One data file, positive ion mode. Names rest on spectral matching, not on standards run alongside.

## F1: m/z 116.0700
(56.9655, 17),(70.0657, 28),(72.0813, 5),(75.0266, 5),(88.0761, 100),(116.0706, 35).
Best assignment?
Likely formula C5H9NO2 ([M+H]+, ion C5H10NO2+). Confidence 0.87. Eluted at 20 s.
Peak assignments: 70.0657 = C4H8N+ (loss of CH2O2); 72.0813 = C4H10N+ (loss of CO2); 88.0761 = C4H10NO+ (loss of CO); 116.0706 = C5H10NO2+ precursor

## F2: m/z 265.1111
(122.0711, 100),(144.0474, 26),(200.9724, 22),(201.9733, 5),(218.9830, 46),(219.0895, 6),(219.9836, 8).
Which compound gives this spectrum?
The ion is C12H17N4OS+. Confidence 0.97. Eluted at 68 s.
Peak assignments: 122.0711 = C6H8N3+; 144.0474 = C6H10NOS+

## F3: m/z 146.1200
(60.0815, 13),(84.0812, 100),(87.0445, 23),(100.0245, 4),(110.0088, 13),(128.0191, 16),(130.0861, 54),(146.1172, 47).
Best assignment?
The ion is C7H16NO2+. Confidence 0.90. Eluted at 79 s.
Peak assignments: 60.0815 = C3H10N+ (loss of C4H6O2); 84.0812 = C5H10N+ (loss of C2H6O2); 87.0445 = C4H7O2+ (loss of C3H9N); 130.0861 = C6H12NO2+ (loss of CH4); 146.1172 = C7H16NO2+ precursor

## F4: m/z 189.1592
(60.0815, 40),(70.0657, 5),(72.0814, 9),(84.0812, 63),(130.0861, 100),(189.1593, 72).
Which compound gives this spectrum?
Level 2: Nepsilon,nepsilon,nepsilon-trimethyllysine | C9H20N2O2 | [M+H]+ | C[N+](C)(C)CCCCC(N)C(=O)[O-]. Eluted at 81 s.
Peak assignments: 60.0815 = C3H10N+ protonated trimethylamine; 84.0812 = C5H10N+; 130.0861 = C6H12NO2+ (loss of C3H9N); 189.1593 = C9H21N2O2+ precursor

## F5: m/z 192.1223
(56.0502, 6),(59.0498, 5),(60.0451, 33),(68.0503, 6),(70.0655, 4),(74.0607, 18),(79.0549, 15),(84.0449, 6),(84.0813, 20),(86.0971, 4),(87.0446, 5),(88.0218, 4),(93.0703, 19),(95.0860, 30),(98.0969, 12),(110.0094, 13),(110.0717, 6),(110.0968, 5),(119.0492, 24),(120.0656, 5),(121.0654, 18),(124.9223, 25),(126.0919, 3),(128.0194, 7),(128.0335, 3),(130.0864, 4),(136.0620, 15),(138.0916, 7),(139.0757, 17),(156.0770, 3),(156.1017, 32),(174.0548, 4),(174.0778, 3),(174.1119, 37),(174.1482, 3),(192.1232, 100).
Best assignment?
Likely formula C8H17NO4 ([M+H]+, ion C8H18NO4+). Confidence 0.91. Eluted at 81 s.
Peak assignments: 56.0502 = C3H6N+; 59.0498 = C3H7O+; 60.0451 = C2H6NO+; 68.0503 = C4H6N+; 70.0655 = C4H8N+; 74.0607 = C3H8NO+; 79.0549 = C6H7+; 84.0449 = C4H6NO+; 84.0813 = C5H10N+; 86.0971 = C5H12N+; 87.0446 = C4H7O2+; 93.0703 = C7H9+ (loss of CH9NO4); 95.0860 = C7H11+ (loss of CH7NO4); 98.0969 = C6H12N+ (loss of C2H6O4); 110.0968 = C7H12N+ (loss of CH6O4); 120.0656 = C4H10NO3+ (loss of C4H8O); 121.0654 = C8H9O+ (loss of H9NO3); 126.0919 = C7H12NO+ (loss of CH6O3); 130.0864 = C6H12NO2+ (loss of C2H6O2); 138.0916 = C8H12NO+ (loss of 3 H2O); 139.0757 = C8H11O2+ (loss of 2 H2O + NH3); 156.1017 = C8H14NO2+ (loss of 2 H2O); 174.1119 = C8H16NO3+ (loss of H2O); 192.1232 = C8H18NO4+ precursor

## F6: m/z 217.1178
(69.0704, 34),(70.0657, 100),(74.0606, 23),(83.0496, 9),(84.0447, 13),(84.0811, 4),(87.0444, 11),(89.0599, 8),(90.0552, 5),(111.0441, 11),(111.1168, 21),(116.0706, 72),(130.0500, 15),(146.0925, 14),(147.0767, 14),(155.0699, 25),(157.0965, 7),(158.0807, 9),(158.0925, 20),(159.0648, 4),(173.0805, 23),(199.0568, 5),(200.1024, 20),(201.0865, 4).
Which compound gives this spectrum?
Likely formula C9H16N2O4 ([M+H]+, ion C9H17N2O4+). Confidence 0.98. Eluted at 84 s.
Peak assignments: 69.0704 = C5H9+; 70.0657 = C4H8N+; 74.0606 = C3H8NO+; 83.0496 = C5H7O+; 84.0447 = C4H6NO+; 84.0811 = C5H10N+; 87.0444 = C4H7O2+; 89.0599 = C4H9O2+; 90.0552 = C3H8NO2+; 111.0441 = C6H7O2+; 111.1168 = C8H15+; 116.0706 = C5H10NO2+; 130.0500 = C5H8NO3+ (loss of C4H9NO); 147.0767 = C5H11N2O3+ (loss of C4H6O); 155.0699 = C8H11O3+ (loss of CH6N2O); 157.0965 = C7H13N2O2+ (loss of C2H4O2); 158.0807 = C7H12NO3+ (loss of C2H5NO); 159.0648 = C7H11O4+ (loss of C2H6N2); 173.0805 = C8H13O4+ (loss of CH4N2); 201.0865 = C8H13N2O4+ (loss of CH4)

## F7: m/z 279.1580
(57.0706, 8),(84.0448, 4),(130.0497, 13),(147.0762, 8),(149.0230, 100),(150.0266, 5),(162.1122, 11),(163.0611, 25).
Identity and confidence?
Likely formula C16H22O4 ([M+H]+, ion C16H23O4+). Class: Benzene and substituted derivatives. Confidence 0.90. Eluted at 86 s.
Ranked candidates for C16H22O4 [M+H]+: Dibutyl phthalate, CCCCOC(=O)c1ccccc1C(=O)OCCCC, p=0.39; Diisobutyl phthalate, CC(C)COC(=O)c1ccccc1C(=O)OCC(C)C, p=0.12; MEHP, CCCCC(CC)COC(=O)c1ccccc1C(=O)O, p=0.05; Octyl hydrogen phthalate, CCCCCCCCOC(=O)c1ccccc1C(=O)O, p=0.05; other, p=0.39
Peak assignments: 57.0706 = C4H9+; 149.0230 = C8H5O3+

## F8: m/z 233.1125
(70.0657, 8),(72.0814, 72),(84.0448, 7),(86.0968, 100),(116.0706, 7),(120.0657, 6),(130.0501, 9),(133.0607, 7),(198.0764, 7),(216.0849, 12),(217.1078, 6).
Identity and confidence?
Likely formula C9H16N2O5 ([M+H]+, ion C9H17N2O5+). Confidence 0.97. Eluted at 87 s.
Peak assignments: 70.0657 = C4H8N+; 72.0814 = C4H10N+; 84.0448 = C4H6NO+; 86.0968 = C5H12N+; 116.0706 = C5H10NO2+; 120.0657 = C4H10NO3+; 130.0501 = C5H8NO3+; 133.0607 = C4H9N2O3+; 198.0764 = C9H12NO4+ (loss of H2O + NH3)

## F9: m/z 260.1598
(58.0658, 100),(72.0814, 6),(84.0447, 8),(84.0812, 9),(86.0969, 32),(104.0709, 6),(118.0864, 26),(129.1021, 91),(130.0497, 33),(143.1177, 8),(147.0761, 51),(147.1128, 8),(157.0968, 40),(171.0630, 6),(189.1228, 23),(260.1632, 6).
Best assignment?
Likely formula C11H21N3O4 ([M+H]+, ion C11H22N3O4+). Confidence 0.99. Eluted at 88 s.
Peak assignments: 58.0658 = C3H8N+; 72.0814 = C4H10N+; 84.0447 = C4H6NO+; 84.0812 = C5H10N+; 86.0969 = C5H12N+; 104.0709 = C4H10NO2+; 118.0864 = C5H12NO2+; 129.1021 = C6H13N2O+; 130.0497 = C5H8NO3+; 143.1177 = C7H15N2O+; 147.0761 = C5H11N2O3+; 147.1128 = C6H15N2O2+; 157.0968 = C7H13N2O2+; 189.1228 = C8H17N2O3+ (loss of C3H5NO); 260.1632 = C11H22N3O4+ precursor

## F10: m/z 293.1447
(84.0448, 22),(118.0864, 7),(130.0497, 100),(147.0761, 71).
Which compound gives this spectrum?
The ion is C10H21N4O6+. Confidence 1.00. Eluted at 88 s.
Peak assignments: 84.0448 = C4H6NO+; 118.0864 = C5H12NO2+; 130.0497 = C5H8NO3+; 147.0761 = C5H11N2O3+

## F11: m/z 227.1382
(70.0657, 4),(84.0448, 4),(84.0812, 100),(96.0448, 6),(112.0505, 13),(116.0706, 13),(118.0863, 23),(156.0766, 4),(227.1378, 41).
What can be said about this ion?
The ion is C11H19N2O3+. Confidence 0.97. Eluted at 89 s.
Peak assignments: 70.0657 = C4H8N+; 84.0448 = C4H6NO+; 84.0812 = C5H10N+; 96.0448 = C5H6NO+; 116.0706 = C5H10NO2+; 118.0863 = C5H12NO2+; 227.1378 = C11H19N2O3+ precursor

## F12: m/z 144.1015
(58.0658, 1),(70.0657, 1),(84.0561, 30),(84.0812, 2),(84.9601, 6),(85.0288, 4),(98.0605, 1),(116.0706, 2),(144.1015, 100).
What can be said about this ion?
The ion is C7H14NO2+. Confidence 0.96. Eluted at 89 s.
Peak assignments: 58.0658 = C3H8N+ (loss of C4H6O2); 70.0657 = C4H8N+ (loss of C3H6O2); 84.0812 = C5H10N+ (loss of C2H4O2); 85.0288 = C4H5O2+ (loss of C3H9N); 98.0605 = C5H8NO+ (loss of C2H6O); 116.0706 = C5H10NO2+ (loss of C2H4); 144.1015 = C7H14NO2+ precursor

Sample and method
Listed for the study as a whole: Bacteria, Fungi
Instrument: Q Exactive Plus
Run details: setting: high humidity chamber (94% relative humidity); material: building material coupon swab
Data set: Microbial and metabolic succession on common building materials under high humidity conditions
Tags: metabolomics, built environment
MassIVE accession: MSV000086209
